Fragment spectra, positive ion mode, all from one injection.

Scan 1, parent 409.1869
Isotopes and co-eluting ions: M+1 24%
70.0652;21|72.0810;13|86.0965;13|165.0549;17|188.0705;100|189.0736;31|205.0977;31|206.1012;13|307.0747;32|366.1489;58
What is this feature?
Composition C22H25N4O4+; not identified further. Likely class: Carboxylic acids and derivatives. tR 0.9 min. Collision energy 30.
Peak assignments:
  70.0652 C4H8N+
  72.0810 C4H10N+
  86.0965 C5H12N+
  165.0549 C9H9O3+
  188.0705 C11H10NO2+
  205.0977 C11H13N2O2+
Chance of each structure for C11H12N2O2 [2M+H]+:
  Tryptophan, NC(Cc1c[nH]c2ccccc12)C(=O)O (0.15)
  not listed (0.85)

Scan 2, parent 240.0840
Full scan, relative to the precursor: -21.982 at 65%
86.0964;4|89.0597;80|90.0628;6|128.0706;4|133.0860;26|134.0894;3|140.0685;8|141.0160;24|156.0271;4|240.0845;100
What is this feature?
Ion C9H15NNaO5+, likely [M+Na]+ of C9H15NO5; structure open. Likely class: Carboxylic acids and derivatives. tR 0.9 min. Collision energy 30.
Peak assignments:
  86.0964 C5H12N+ (C4H3NaO5 lost)
  89.0597 C4H9O2+ (C5H6NNaO3 lost)
  128.0706 C6H10NO2+ (C3H5NaO3 lost)
  133.0860 C6H13O3+ (C3H2NNaO2 lost)
  140.0685 C5H11NNaO2+ (C4H4O3 lost)
  141.0160 C4H6NaO4+ (C5H9NO lost)
  156.0271 C4H7NNaO4+ (C5H8O lost)
  240.0845 C9H15NNaO5+ precursor
Chance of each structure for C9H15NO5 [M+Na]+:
  2-(3-carboxypropanoylamino)-3-methylbutanoic acid, CC(C)C(NC(=O)CCC(=O)O)C(=O)O (0.28)
  not listed (0.72)

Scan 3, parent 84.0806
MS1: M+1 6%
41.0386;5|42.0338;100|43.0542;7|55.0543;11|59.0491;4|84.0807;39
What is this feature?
Composition C5H10N+; not identified further. tR 0.9 min. Collision energy 30.
Peak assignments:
  41.0386 C3H5+ (C2H5N lost)
  42.0338 C2H4N+ (C3H6 lost)
  43.0542 C3H7+ (C2H3N lost)
  55.0543 C4H7+ (CH3N lost)
  84.0807 C5H10N+ precursor

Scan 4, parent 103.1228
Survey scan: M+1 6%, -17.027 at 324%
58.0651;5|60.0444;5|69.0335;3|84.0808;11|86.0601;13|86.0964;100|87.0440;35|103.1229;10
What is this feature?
Cadaverine, NCCCCCN; C5H14N2, [M+H]+. No standard was run. Likely class: Organonitrogen compounds. tR 0.9 min. Collision energy 30.
Peak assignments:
  58.0651 C3H8N+ (C2H7N lost)
  86.0964 C5H12N+ (NH3 lost)
  103.1229 C5H15N2+ precursor
Chance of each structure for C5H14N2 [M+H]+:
  Cadaverine, NCCCCCN (0.91)
  not listed (0.09)

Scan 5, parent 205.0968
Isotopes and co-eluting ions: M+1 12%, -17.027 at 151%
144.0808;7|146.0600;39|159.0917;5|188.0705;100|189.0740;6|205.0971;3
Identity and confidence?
[M+H]+, C11H12N2O2, NC(Cc1c[nH]c2ccccc12)C(=O)O, Tryptophan [level 2] Alternative with the same formula: O=C(O)CNCc1c[nH]c2ccccc12. tR 0.9 min. Collision energy 30.
Peak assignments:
  144.0808 C10H10N+ (CH3NO2 lost)
  146.0600 C9H8NO+ (C2H5NO lost)
  159.0917 C10H11N2+ (CH2O2 lost)
  188.0705 C11H10NO2+ (NH3 lost)
  205.0971 C11H13N2O2+ precursor

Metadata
Sample origin: Medicago sativa (alfalfa silage)
Mass spectrometer: Thermo Orbitrap Exploris 120
This injection: material: alfalfa silage; treatment: Lactiplantibacillus plantarum BX62 inoculation; method: positive mode; chromatography: Reversed phase; Phenomenex Kinetex HILIC (50 x 2.1 mm, 2.6 μm); factor: BX62 inoculation; sample source: BX62 Silage
Project: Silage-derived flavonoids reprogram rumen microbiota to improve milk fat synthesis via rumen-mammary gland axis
